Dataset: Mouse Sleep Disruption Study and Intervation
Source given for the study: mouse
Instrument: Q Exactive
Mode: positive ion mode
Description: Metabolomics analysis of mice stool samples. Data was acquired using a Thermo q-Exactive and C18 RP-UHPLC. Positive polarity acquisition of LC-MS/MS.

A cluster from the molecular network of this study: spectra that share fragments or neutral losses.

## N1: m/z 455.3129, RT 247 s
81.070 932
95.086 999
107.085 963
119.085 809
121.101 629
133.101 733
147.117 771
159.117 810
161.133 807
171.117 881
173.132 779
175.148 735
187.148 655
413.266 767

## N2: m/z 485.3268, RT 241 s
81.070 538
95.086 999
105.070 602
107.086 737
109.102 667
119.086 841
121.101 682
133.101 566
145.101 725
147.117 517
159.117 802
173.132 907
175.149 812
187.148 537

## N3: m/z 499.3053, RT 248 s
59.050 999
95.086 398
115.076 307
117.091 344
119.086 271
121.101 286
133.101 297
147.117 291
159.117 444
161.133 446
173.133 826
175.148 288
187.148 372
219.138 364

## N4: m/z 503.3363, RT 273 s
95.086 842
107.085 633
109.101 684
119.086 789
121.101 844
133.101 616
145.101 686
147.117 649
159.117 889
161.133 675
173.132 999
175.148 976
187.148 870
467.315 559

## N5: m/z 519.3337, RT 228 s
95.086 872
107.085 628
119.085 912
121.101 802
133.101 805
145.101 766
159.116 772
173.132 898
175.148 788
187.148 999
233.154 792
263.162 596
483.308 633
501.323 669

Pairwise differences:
N4 vs N2: delta m/z 18.009, +H2O
N5 vs N4: delta m/z 15.997, +O
N2 vs N1: delta m/z 30.014, +CH2O
N3 vs N2: delta m/z 13.978, +O -H2

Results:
N4: Level 3: C30H46O6 | [M+H]+ | ilexgeninA or isomer | CC1CCC2(C(=O)O)CCC3(C)C(=CCC4C5(C)CCC(O)C(C)(C(=O)O)C5CCC43C)C2C1(C)O
N2: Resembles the [M+H-H2O]+ spectrum of enoxolone (CC1(C(=O)O)CCC2(C)CCC3(C)C(=CC(=O)C4C5(C)CCC(O)C(C)(C)C5CCC43C)C2C1, m/z 453.3363); the precursor differs by +O2. 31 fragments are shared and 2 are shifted. Ion formula C30H45O5+. Reads as two more oxygens. The formula is firmer than the structure.
N5: Ion formula probably C30H47O7+.
N1: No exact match. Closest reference: Asiatic Acid, CC1CCC2(C(=O)O)CCC3(C)C(=CCC4C5(C)CC(O)C(O)C(C)(CO)C5CCC43C)C2C1C ([M+H-H2O]+ 471.3469), shifted by -16.0313 (-CH4). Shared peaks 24, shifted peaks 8. Ion formula C29H43O4+. Treat the relationship as a lead only.
N3: Level 4: C30H43O6+.
